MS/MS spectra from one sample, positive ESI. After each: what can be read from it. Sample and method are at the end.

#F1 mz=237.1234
163.086:31[C9H11N2O+] 177.066:22[C9H9N2O2+] 177.102:35[C10H13N2O+] 191.117:30 192.101:18[C11H14NO2+] 205.097:287[C11H13N2O2+] 219.076:22 219.113:95[C12H15N2O2+] 220.095:19 237.123:999[C12H17N2O3+ (precursor)]
Call: Ion formula C12H17N2O3+; adduct and structure open. RT = 3.6 min

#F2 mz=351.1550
277.119:57[C14H17N2O4+] 289.155:63[C16H21N2O3+] 291.134:27[C15H19N2O4+] 301.118:38[C16H17N2O4+] 305.115:42 315.134:78[C17H19N2O4+] 319.129:68[C16H19N2O5+] 333.111:52 333.145:163[C17H21N2O5+] 351.155:999[C17H23N2O6+ (precursor)]
Call: Ion C17H23N2O6+, likely [M+H]+ of C17H22N2O6; structure open. RT = 3.7 min

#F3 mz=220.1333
160.076:16[C10H10NO+] 160.112:18[C11H14N+] 174.091:27[C11H12NO+] 178.086:13[C10H12NO2+] 188.107:38[C12H14NO+] 192.065:16 192.102:25[C11H14NO2+] 202.086:21 202.122:16[C13H16NO+] 220.133:999[C13H18NO2+ (precursor)]
Call: Ion formula C13H18NO2+; adduct and structure open. RT = 3.8 min

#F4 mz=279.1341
205.096:9 218.118:9[C13H16NO2+] 219.056:14 219.112:17 233.128:10 235.143:12 247.107:36[C13H15N2O3+] 261.123:185[C14H17N2O3+] 262.107:8 279.134:999[C14H19N2O4+ (precursor)]
Call: Ion formula C14H19N2O4+; adduct and structure open. RT = 3.8 min

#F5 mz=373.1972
244.106:24 257.114:8 258.121:10 285.145:272[C13H21N2O5+] 298.152:17 299.160:30[C14H23N2O5+] 303.333:6 327.155:14[C15H23N2O6+] 358.173:120[C16H26N2O7+•] 373.197:999[C17H29N2O7+ (precursor)]
Call: Ion C17H29N2O7+, likely [M+H]+ of C17H28N2O7; structure open. Likely class: Carboxylic acids and derivatives. RT = 4.1 min

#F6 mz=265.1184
205.098:22[C11H13N2O2+] 219.113:30[C12H15N2O2+] 221.129:70[C12H17N2O2+] 229.097:250[C13H13N2O2+] 233.092:31[C12H13N2O3+] 233.129:16 247.108:512[C13H15N2O3+] 247.144:46 248.092:12 265.119:999[C13H17N2O4+ (precursor)]
Call: Ion formula C13H17N2O4+; adduct and structure open. RT = 4.1 min

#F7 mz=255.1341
70.066:27[C4H8N+] 98.061:351[C5H8NO+] 130.087:88[C6H12NO2+] 195.113:170[C10H15N2O2+] 209.096:35 213.091:20 227.070:25 227.107:35 237.123:22[C12H17N2O3+] 255.134:999[C12H19N2O4+ (precursor)]
Call: Ion C12H19N2O4+, likely [M+H]+ of C12H18N2O4; structure open. Likely class: Carboxylic acids and derivatives. RT = 4.3 min.
Structure candidates for C12H18N2O4 [M+H]+, most likely first: COC(=O)C1CCCN1C(=O)C1CCCC(=O)N1: 0.10; something else: 0.90

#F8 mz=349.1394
218.118:39[C13H16NO2+] 289.120:31 303.135:94[C16H19N2O4+] 305.150:26[C16H21N2O4+] 313.155:40 317.114:48[C16H17N2O5+] 321.145:23[C16H21N2O5+] 331.129:298[C17H19N2O5+] 331.164:65 349.140:999[C17H21N2O6+ (precursor)]
Call: Ion formula C17H21N2O6+; adduct and structure open. RT = 4.4 min

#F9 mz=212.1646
84.081:21[C5H10N+] 138.128:195[C9H16N+] 152.071:8 180.066:5 180.102:19 194.129:6 212.165:999[C12H22NO2+ (precursor)]
Call: Ion formula C12H22NO2+; adduct and structure open. RT = 4.5 min

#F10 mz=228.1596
119.086:61[C9H11+] 133.101:59[C10H13+] 136.112:135[C9H14N+] 138.128:24[C9H16N+] 154.123:133[C9H16NO+] 156.102:44[C8H14NO2+] 210.113:38 210.149:149[C12H20NO2+] 210.185:56 228.160:999[C12H22NO3+ (precursor)]
Call: Ion C12H22NO3+, likely [M+H]+ of C12H21NO3; structure open. RT = 4.5 min

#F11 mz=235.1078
130.065:67[C9H8N+] 157.076:52[C10H9N2+] 158.060:172[C10H8NO+] 175.087:757[C10H11N2O+] 189.091:94 207.114:45[C11H15N2O2+] 217.097:127[C12H13N2O2+] 217.133:120 218.081:79[C12H12NO3+] 235.107:999[C12H15N2O3+ (precursor)]
Call: Ion formula C12H15N2O3+; adduct and structure open. RT = 4.6 min

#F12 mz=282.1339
176.107:45[C11H14NO+] 204.102:112[C12H14NO2+] 208.134:48[C12H18NO2+] 232.097:81[C13H14NO3+] 236.128:89[C13H18NO3+] 250.107:72[C13H16NO4+] 264.123:678[C14H18NO4+] 264.157:45 264.195:29 282.133:999[C14H20NO5+ (precursor)]
Call: Ion C14H20NO5+, likely [M+H]+ of C14H19NO5; structure open. RT = 4.7 min

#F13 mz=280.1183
160.076:27[C10H10NO+] 174.092:35[C11H12NO+] 202.086:73[C12H12NO2+] 220.097:56[C12H14NO3+] 230.081:44[C13H12NO3+] 234.113:76[C13H16NO3+] 248.092:129[C13H14NO4+] 262.108:575[C14H16NO4+] 262.144:54 280.118:999[C14H18NO5+ (precursor)]
Call: Ion formula C14H18NO5+; adduct and structure open. RT = 4.7 min

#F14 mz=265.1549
162.104:12 163.112:13 178.110:7 205.097:10 219.149:111[C13H19N2O+] 233.091:12 233.129:12 247.107:51 247.144:516[C14H19N2O2+] 265.155:999[C14H21N2O3+ (precursor)]
Call: Ion formula C14H21N2O3+; adduct and structure open. RT = 4.8 min.
Structure candidates for C14H20N2O3 [M+H]+, most likely first: CC(C)C(NC(=O)CNCc1ccccc1)C(=O)O: 0.05; Phenylalanylvaline, CC(C)C(NC(=O)C(N)Cc1ccccc1)C(=O)O: 0.04; Valylphenylalanine, CC(C)C(N)C(=O)NC(Cc1ccccc1)C(=O)O: 0.04; something else: 0.87

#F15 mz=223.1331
153.066:68 163.112:509[C11H15O+] 177.092:45[C11H13O2+] 177.127:132[C12H17O+] 195.081:49 195.117:48 205.097:65 205.122:253[C13H17O2+] 205.133:120 223.133:999[C13H19O3+ (precursor)]
Call: Ion formula C13H19O3+; adduct and structure open. RT = 4.8 min

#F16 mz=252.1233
178.087:53[C10H12NO2+] 192.066:51[C10H10NO3+] 192.102:89[C11H14NO2+] 195.092:65 206.118:97[C12H16NO2+] 220.097:185[C12H14NO3+] 229.002:50 234.113:150[C13H16NO3+] 234.149:61 252.124:999[C13H18NO4+ (precursor)]
Call: Ion formula C13H18NO4+; adduct and structure open. RT = 4.8 min

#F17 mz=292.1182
186.091:27[C12H12NO+] 214.086:82[C13H12NO2+] 231.089:42 232.097:35[C13H14NO3+] 242.081:54[C14H12NO3+] 246.113:174[C14H16NO3+] 248.128:26[C14H18NO3+] 260.092:28[C14H14NO4+] 274.107:614[C15H16NO4+] 292.118:999[C15H18NO5+ (precursor)]
Call: Ion formula C15H18NO5+; adduct and structure open. RT = 4.8 min

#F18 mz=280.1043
113.024:49[C5H5O3+] 136.062:195[C5H6N5+] 145.050:15 188.057:544[C8H6N5O+] 206.067:91[C8H8N5O2+] 216.052:12 220.083:338[C9H10N5O2+] 248.078:89[C10H10N5O3+] 262.107:28 280.104:999[C11H14N5O4+ (precursor)]
Call: Ion C11H14N5O4+, likely [M+H]+ of C11H13N5O4; structure open. Likely class: Carboxylic acids and derivatives. RT = 5.0 min.
Structure candidates for C11H13N5O4 [M+H]+, most likely first: COC(=O)CC(Nc1ncnc2nc[nH]c12)C(=O)OC (in silico): 0.17; something else: 0.83

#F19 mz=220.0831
147.055:27[C8H7N2O+] 174.091:22 177.077:23[C8H9N4O+] 185.046:24[C9H5N4O+] 188.057:26[C8H6N5O+] 192.088:60[C8H10N5O+] 192.102:32 202.072:87[C9H8N5O+] 202.123:29 220.083:999[C9H10N5O2+ (precursor)]
Call: Ion C9H10N5O2+, likely [M+H]+ of C9H9N5O2; structure open. RT = 5.0 min

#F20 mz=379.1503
301.120:38 319.129:62[C16H19N2O5+] 329.114:36[C17H17N2O5+] 333.146:62 335.161:38[C17H23N2O5+] 347.124:114[C17H19N2O6+] 361.102:51 361.140:162[C18H21N2O6+] 361.176:49 379.150:999[C18H23N2O7+ (precursor)]
Call: Ion formula C18H23N2O7+; adduct and structure open. RT = 5.0 min

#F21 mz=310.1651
88.040:209[C3H6NO2+] 149.096:58[C10H13O+] 165.091:72[C10H13O2+] 191.107:56[C12H15O2+] 192.102:74[C11H14NO2+] 208.133:31[C12H18NO2+] 223.133:29[C13H19O3+] 250.144:133[C14H20NO3+] 252.123:109[C13H18NO4+] 310.165:999[C16H24NO5+ (precursor)]
Call: Ion formula C16H24NO5+; adduct and structure open. RT = 5.0 min

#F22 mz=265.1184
204.102:10[C12H14NO2+] 205.097:7[C11H13N2O2+] 219.113:5 221.129:6[C12H17N2O2+] 233.091:13 233.128:7 237.091:6 247.108:136[C13H15N2O3+] 247.144:18 265.119:999[C13H17N2O4+ (precursor)]
Call: Ion C13H17N2O4+, likely [M+H]+ of C13H16N2O4; structure open. RT = 5.0 min

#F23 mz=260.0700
95.061:141[C5H7N2+] 102.055:28[C4H8NO2+] 109.076:33[C6H9N2+] 111.056:116[C5H7N2O+] 152.082:74[C7H10N3O+] 196.108:23[C9H14N3O2+] 200.049:487[C7H10N3O2S+] 206.067:36 232.096:34 260.070:999[C9H14N3O4S+ (precursor)]
Call: Ion C9H14N3O4S+, likely [M+H]+ of C9H13N3O4S; structure open. Likely class: Carboxylic acids and derivatives. RT = 5.0 min

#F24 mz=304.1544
230.117:36[C14H16NO2+] 244.097:74[C14H14NO3+] 258.111:26 258.149:91[C16H20NO2+] 272.091:23 272.128:21[C16H18NO3+] 276.122:20 286.105:26 286.142:52 304.153:999[C17H22NO4+ (precursor)]
Call: Ion formula C17H22NO4+; adduct and structure open. RT = 5.1 min

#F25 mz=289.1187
229.086:37[C14H13O3+] 243.102:32 243.114:25[C14H15N2O2+] 245.129:85[C14H17N2O2+] 257.056:102 257.129:124 261.125:25[C14H17N2O3+] 271.072:67 271.108:386[C15H15N2O3+] 289.119:999[C15H17N2O4+ (precursor)]
Call: Ion formula C15H17N2O4+; adduct and structure open. RT = 5.1 min

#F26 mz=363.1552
229.097:31 257.093:48[C14H13N2O3+] 271.109:27 281.092:26 299.104:26 303.134:289[C16H19N2O4+] 313.118:29 331.129:999[C17H19N2O5+] 345.145:64[C18H21N2O5+] 363.156:979[C18H23N2O6+ (precursor)]
Call: Ion C18H23N2O6+, likely [M+H]+ of C18H22N2O6; structure open. RT = 5.2 min

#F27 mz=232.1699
134.097:15[C9H12N+] 158.097:28[C11H12N+] 172.112:53[C12H14N+] 186.091:16 186.128:64[C13H16N+] 204.065:15 204.102:35 214.086:13 214.159:109[C15H20N+] 232.170:999[C15H22NO+ (precursor)]
Call: Ion formula C15H22NO+; adduct and structure open. RT = 5.2 min

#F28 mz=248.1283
174.092:16[C11H12NO+] 188.071:19[C11H10NO2+] 188.107:31[C12H14NO+] 202.086:18[C12H12NO2+] 206.081:16[C11H12NO3+] 216.102:29[C13H14NO2+] 220.097:21[C12H14NO3+] 230.081:16 230.117:22[C14H16NO2+] 248.128:999[C14H18NO3+ (precursor)]
Call: Ion formula C14H18NO3+; adduct and structure open. RT = 5.2 min

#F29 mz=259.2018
69.071:41[C5H9+] 114.092:331[C6H12NO+] 129.091:77[C7H13O2+] 146.118:288[C7H16NO2+] 185.096:42 199.075:40 213.091:65 227.176:57[C12H23N2O2+] 242.175:670[C13H24NO3+] 259.202:999[C13H27N2O3+ (precursor)]
Call: Ion C13H27N2O3+, likely [M+H]+ of C13H26N2O3; structure open. Likely class: Fatty Acyls. RT = 5.2 min.
Structure candidates for C13H26N2O3 [M+H]+, most likely first: methyl 6-(6-aminohexanoylamino)hexanoate, COC(=O)CCCCCNC(=O)CCCCCN (in silico): 0.21; something else: 0.79

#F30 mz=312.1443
74.024:45[C2H4NO2+] 165.091:62[C10H13O2+] 175.076:152[C11H11O2+] 206.118:64[C12H16NO2+] 207.102:199[C12H15O3+] 234.113:52[C13H16NO3+] 238.108:61[C12H16NO4+] 266.139:258[C14H20NO4+] 280.118:78[C14H18NO5+] 312.144:999[C15H22NO6+ (precursor)]
Call: Ion C15H22NO6+, likely [M+H]+ of C15H21NO6; structure open. RT = 5.4 min.
Structure candidates for C15H21NO6 [M+H]+, most likely first: Domoic acid, CC(=CC=CC(C)C(=O)O)C1CNC(C(=O)O)C1CC(=O)O: 0.21; something else: 0.79

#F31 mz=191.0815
131.086:26 145.065:21 145.101:37 147.055:284[C8H7N2O+] 163.075:34 163.087:15[C9H11N2O+] 163.112:17 173.071:116[C10H9N2O+] 173.096:21 191.082:999[C10H11N2O2+ (precursor)]
Call: Ion C10H11N2O2+, likely [M+H]+ of C10H10N2O2; structure open. RT = 5.4 min.
Structure candidates for C10H10N2O2 [M+H]+, most likely first: 3-(2-Hydroxyethyl)quinazolin-4(3H)-one, O=c1c2ccccc2ncn1CCO: 0.10; 2-[(1S)-1-hydroxyethyl]-1H-quinazolin-4-one, CC(O)c1nc(O)c2ccccc2n1: 0.05; something else: 0.85

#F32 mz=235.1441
147.081:34[C10H11O+] 161.060:26[C10H9O2+] 161.096:31[C11H13O+] 175.076:62[C11H11O2+] 175.087:37[C10H11N2O+] 189.091:55[C12H13O2+] 203.118:396[C12H15N2O+] 217.086:34 217.133:81[C13H17N2O+] 235.144:999[C13H19N2O2+ (precursor)]
Call: Ion formula probably C13H19N2O2+. RT = 5.4 min

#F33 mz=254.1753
114.092:16[C6H12NO+] 152.107:10[C9H14NO+] 194.081:12 204.102:9 208.097:9 218.154:107[C14H20NO+] 222.076:11 236.128:18 236.165:122[C14H22NO2+] 254.175:999[C14H24NO3+ (precursor)]
Call: Ion C14H24NO3+, likely [M+H]+ of C14H23NO3; structure open. RT = 5.4 min

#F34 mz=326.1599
88.040:154[C3H6NO2+] 174.092:39[C11H12NO+] 175.075:55[C11H11O2+] 202.086:46 206.118:65[C12H16NO2+] 207.102:79[C12H15O3+] 234.112:45[C13H16NO3+] 252.123:55[C13H18NO4+] 266.139:161[C14H20NO4+] 326.159:999[C16H24NO6+ (precursor)]
Call: Ion C16H24NO6+, likely [M+H]+ of C16H23NO6; structure open. RT = 5.5 min

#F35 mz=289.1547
201.091:24 215.107:23 229.086:26 229.097:19 229.134:126[C14H17N2O+] 230.141:21 243.101:37 257.129:999[C15H17N2O2+] 271.109:94 289.155:618[C16H21N2O3+ (precursor)]
Call: Ion formula C16H21N2O3+; adduct and structure open. RT = 5.5 min

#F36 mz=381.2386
95.086:32[C7H11+] 105.070:150[C8H9+] 109.102:49[C8H13+] 119.086:100[C9H11+] 145.101:24[C11H13+] 201.164:44[C15H21+] 211.148:36 229.159:88[C16H21O+] 246.185:129[C16H24NO+] 381.238:999[C20H33N2O5+ (precursor)]
Call: C20H33N2O5+ fits the precursor and fragments; [M+H]+ of C20H32N2O5. Structure not assigned. RT = 5.6 min

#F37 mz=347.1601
214.110:14 241.097:125[C14H13N2O2+] 242.105:41 255.113:27 283.108:43[C16H15N2O3+] 287.139:40[C16H19N2O3+] 315.134:999[C17H19N2O4+] 329.113:16 329.151:19 347.161:532[C18H23N2O5+ (precursor)]
Call: Ion formula C18H23N2O5+; adduct and structure open. RT = 5.6 min

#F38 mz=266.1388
105.070:90[C8H9+] 206.081:75[C11H12NO3+] 206.118:61[C12H16NO2+] 220.133:96[C13H18NO2+] 234.076:66 234.112:162[C13H16NO3+] 248.091:74 248.128:194[C14H18NO3+] 252.050:157 266.138:999[C14H20NO4+ (precursor)]
Call: Ion formula C14H20NO4+; adduct and structure open. RT = 5.6 min

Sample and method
Listed for the study as a whole: Synechococcus, environmental samples
Acquired on: Orbitrap QExactive HF
Preparation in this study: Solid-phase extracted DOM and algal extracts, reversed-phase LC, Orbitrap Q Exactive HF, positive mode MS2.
Material: mixture of algal extract and marine DOM
Project: DOM Interlab-LCMS 2021 - lab15
